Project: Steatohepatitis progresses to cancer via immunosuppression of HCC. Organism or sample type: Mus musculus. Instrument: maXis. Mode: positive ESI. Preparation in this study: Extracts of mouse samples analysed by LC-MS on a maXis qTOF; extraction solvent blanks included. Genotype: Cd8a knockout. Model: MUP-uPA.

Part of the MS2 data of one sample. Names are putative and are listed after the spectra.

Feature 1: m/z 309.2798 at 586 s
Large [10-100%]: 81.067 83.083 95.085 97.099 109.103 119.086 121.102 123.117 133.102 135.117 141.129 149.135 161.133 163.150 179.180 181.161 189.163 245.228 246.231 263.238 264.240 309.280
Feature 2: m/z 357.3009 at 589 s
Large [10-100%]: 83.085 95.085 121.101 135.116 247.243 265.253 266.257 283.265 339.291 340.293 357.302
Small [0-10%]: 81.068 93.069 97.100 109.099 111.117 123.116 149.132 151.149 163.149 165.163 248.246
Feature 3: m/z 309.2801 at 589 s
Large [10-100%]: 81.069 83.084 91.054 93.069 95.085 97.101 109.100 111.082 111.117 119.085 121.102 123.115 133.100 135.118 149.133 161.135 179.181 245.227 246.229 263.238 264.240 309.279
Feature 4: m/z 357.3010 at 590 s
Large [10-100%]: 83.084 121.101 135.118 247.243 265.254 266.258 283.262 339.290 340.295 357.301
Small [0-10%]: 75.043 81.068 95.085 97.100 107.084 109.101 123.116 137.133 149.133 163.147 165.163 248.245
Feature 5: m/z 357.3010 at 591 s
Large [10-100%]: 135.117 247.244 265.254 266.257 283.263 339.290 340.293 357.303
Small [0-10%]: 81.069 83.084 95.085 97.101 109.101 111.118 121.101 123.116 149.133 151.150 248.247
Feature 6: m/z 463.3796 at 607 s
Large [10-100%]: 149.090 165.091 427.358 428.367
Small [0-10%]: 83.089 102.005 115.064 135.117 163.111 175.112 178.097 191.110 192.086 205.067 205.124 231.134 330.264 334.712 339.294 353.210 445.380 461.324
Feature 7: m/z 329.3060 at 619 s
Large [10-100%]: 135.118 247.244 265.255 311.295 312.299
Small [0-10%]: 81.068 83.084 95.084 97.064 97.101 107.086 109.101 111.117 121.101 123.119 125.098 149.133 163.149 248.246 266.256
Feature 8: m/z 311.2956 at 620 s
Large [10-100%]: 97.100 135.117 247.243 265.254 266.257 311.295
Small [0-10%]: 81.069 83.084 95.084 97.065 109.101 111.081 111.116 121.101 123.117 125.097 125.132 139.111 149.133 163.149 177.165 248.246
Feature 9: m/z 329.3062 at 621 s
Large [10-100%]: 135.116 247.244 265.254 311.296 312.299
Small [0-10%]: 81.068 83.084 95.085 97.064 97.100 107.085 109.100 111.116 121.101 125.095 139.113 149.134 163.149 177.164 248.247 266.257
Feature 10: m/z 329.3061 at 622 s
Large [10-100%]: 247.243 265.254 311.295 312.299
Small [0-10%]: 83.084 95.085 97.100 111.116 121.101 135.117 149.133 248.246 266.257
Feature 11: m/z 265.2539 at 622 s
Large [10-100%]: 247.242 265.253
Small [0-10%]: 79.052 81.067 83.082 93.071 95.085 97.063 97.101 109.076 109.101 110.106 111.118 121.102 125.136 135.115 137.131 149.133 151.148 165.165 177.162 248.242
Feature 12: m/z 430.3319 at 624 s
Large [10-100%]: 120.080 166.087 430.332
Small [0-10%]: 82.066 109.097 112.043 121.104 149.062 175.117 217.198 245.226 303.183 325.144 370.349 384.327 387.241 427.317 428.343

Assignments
1 (309.2798): Ion C20H37O2+, likely [M+H]+ of C20H36O2; structure open. Class: Fatty Acyls.
Assigned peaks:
  309.280: C20H37O2+ precursor
  263.238: C18H31O+ (C2H6O lost)
  245.228: C18H29+ (C2H8O2 lost)
  179.180: C13H23+ (C7H14O2 lost)
  161.133: C12H17+ (C8H20O2 lost)
  135.117: C10H15+ (C10H22O2 lost)
  133.102: C10H13+ (C10H24O2 lost)
  123.117: C9H15+ (C11H22O2 lost)
  121.102: C9H13+ (C11H24O2 lost)
  119.086: C9H11+ (C11H26O2 lost)
  95.085: C7H11+
2 (357.3009): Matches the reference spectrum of MG 18:1: C21H40O4, ion [M+H]+. Double-bond position and branching are not determined. Class: monoacylglycerol.
Assigned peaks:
  357.302: C21H41O4+ precursor
  339.291: C21H39O3+ (H2O lost)
  283.265: C18H35O2+ (C3H6O2 lost)
  265.253: C18H33O+ (C3H8O3 lost)
  247.243: C18H31+ (C3H10O4 lost)
  165.163: C12H21+ (C9H20O4 lost)
  163.149: C12H19+ (C9H22O4 lost)
  149.132: C11H17+
  135.116: C10H15+
  123.116: C9H15+
  121.101: C9H13+
  111.117: C8H15+
  97.100: C7H13+
  95.085: C7H11+
  93.069: C7H9+
  83.085: C6H11+
3 (309.2801): Ion C20H37O2+, likely [M+H]+ of C20H36O2; structure open. Class: Fatty Acyls.
Assigned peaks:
  309.279: C20H37O2+ precursor
  263.238: C18H31O+ (C2H6O lost)
  245.227: C18H29+ (C2H8O2 lost)
  149.133: C11H17+ (C9H20O2 lost)
  135.118: C10H15+ (C10H22O2 lost)
  119.085: C9H11+ (C11H26O2 lost)
  111.117: C8H15+ (C12H22O2 lost)
  111.082: C7H11O+ (C13H26O lost)
  97.101: C7H13+
  95.085: C7H11+
  91.054: C7H7+
  81.069: C6H9+
4 (357.3010): C21H40O4, seen as [M+H]+: MG 18:1. Belongs to monoacylglycerol.
Assigned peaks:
  357.301: C21H41O4+ precursor
  339.290: C21H39O3+ (H2O lost)
  283.262: C18H35O2+ (C3H6O2 lost)
  265.254: C18H33O+ (C3H8O3 lost)
  247.243: C18H31+ (C3H10O4 lost)
  165.163: C12H21+ (C9H20O4 lost)
  163.147: C12H19+ (C9H22O4 lost)
  149.133: C11H17+
  137.133: C10H17+
  135.118: C10H15+
  123.116: C9H15+
  121.101: C9H13+
  109.101: C8H13+
  95.085: C7H11+
  75.043: C3H7O2+
5 (357.3010): MG 18:1, C21H40O4, [M+H]+ (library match). The chain is known only by its carbons and double bonds. (monoacylglycerol).
Assigned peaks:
  357.303: C21H41O4+ precursor
  339.290: C21H39O3+ (H2O lost)
  283.263: C18H35O2+ (C3H6O2 lost)
  265.254: C18H33O+ (C3H8O3 lost)
  247.244: C18H31+ (C3H10O4 lost)
  149.133: C11H17+
  135.117: C10H15+
  123.116: C9H15+
  121.101: C9H13+
  109.101: C8H13+
  97.101: C7H13+
  95.085: C7H11+
  81.069: C6H9+
6 (463.3796): The ion is C29H51O4+.
Assigned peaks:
  428.367: C29H48O2+•
  427.358: C29H47O2+ (2 H2O lost)
  205.124: C13H17O2+
  175.112: C12H15O+
  165.091: C10H13O2+
  163.111: C11H15O+
  135.117: C10H15+
7 (329.3060): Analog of Methyl 12-hydroxyoctadecanoate (CCCCCCC(O)CCCCCCCCCCC(=O)OC); mass difference +14.0157, +CH2. Likely C20H40O3, observed as [M+H]+. Probably one more CH2 (methylated form or homolog); the site is not known. The formula is firmer than the structure.
Assigned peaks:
  311.295: C20H39O2+ (H2O lost)
  265.255: C18H33O+ (C2H8O2 lost)
  247.244: C18H31+ (C2H10O3 lost)
  163.149: C12H19+ (C8H22O3 lost)
  149.133: C11H17+ (C9H24O3 lost)
  135.118: C10H15+ (C10H26O3 lost)
  121.101: C9H13+
  111.117: C8H15+
  109.101: C8H13+
  107.086: C8H11+
  97.101: C7H13+
  97.064: C6H9O+
8 (311.2956): Ion C20H39O2+, likely [M+H]+ of C20H38O2; structure open. Class: Fatty Acyls. (p = 0.98).
Assigned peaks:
  311.295: C20H39O2+ precursor
  265.254: C18H33O+ (C2H6O lost)
  247.243: C18H31+ (C2H8O2 lost)
  163.149: C12H19+ (C8H20O2 lost)
  149.133: C11H17+ (C9H22O2 lost)
  139.111: C9H15O+ (C11H24O lost)
  135.117: C10H15+ (C10H24O2 lost)
  125.132: C9H17+ (C11H22O2 lost)
  125.097: C8H13O+ (C12H26O lost)
  123.117: C9H15+ (C11H24O2 lost)
  121.101: C9H13+ (C11H26O2 lost)
  111.116: C8H15+
  111.081: C7H11O+
  109.101: C8H13+
  97.100: C7H13+
  97.065: C6H9O+
9 (329.3062): Level 3: related to the [M+H]+ ion of Methyl 12-hydroxyoctadecanoate, CCCCCCC(O)CCCCCCCCCCC(=O)OC, with +CH2 (+14.0157 Da). So [M+H]+ of C20H40O3. Suggests one more CH2 (methylated form or homolog). The scaffold is a hypothesis.
Assigned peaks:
  311.296: C20H39O2+ (H2O lost)
  265.254: C18H33O+ (C2H8O2 lost)
  247.244: C18H31+ (C2H10O3 lost)
  177.164: C13H21+ (C7H20O3 lost)
  163.149: C12H19+ (C8H22O3 lost)
  149.134: C11H17+ (C9H24O3 lost)
  135.116: C10H15+ (C10H26O3 lost)
  125.095: C8H13O+
  121.101: C9H13+
  111.116: C8H15+
  107.085: C8H11+
  97.064: C6H9O+
  95.085: C7H11+
10 (329.3061): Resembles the [M+H]+ spectrum of Methyl 12-hydroxyoctadecanoate (CCCCCCC(O)CCCCCCCCCCC(=O)OC, m/z 315.2894); the precursor differs by +CH2. Formula C20H40O3, [M+H]+. Most simply one more CH2 (methylated form or homolog), position undetermined. The link is tentative.
Assigned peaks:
  311.295: C20H39O2+ (H2O lost)
  265.254: C18H33O+ (C2H8O2 lost)
  247.243: C18H31+ (C2H10O3 lost)
  149.133: C11H17+ (C9H24O3 lost)
  135.117: C10H15+ (C10H26O3 lost)
  121.101: C9H13+
  111.116: C8H15+
  97.100: C7H13+
  95.085: C7H11+
11 (265.2539): The ion is C18H33O+. (p = 1.00).
Assigned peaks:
  265.253: C18H33O+ precursor
  247.242: C18H31+ (H2O lost)
  151.148: C11H19+ (C7H14O lost)
  149.133: C11H17+ (C7H16O lost)
  121.102: C9H13+ (C9H20O lost)
  111.118: C8H15+ (C10H18O lost)
  109.101: C8H13+ (C10H20O lost)
  97.101: C7H13+ (C11H20O lost)
  95.085: C7H11+ (C11H22O lost)
12 (430.3319): [M+H]+ of C27H43NO3. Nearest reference: FA 18:1 amide of phenylalanine; the fit is partial. Belongs to N-acyl amide.
Assigned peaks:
  430.332: C27H44NO3+ precursor
  384.327: C26H42NO+ (CH2O2 lost)
  166.087: C9H12NO2+
  120.080: C8H10N+
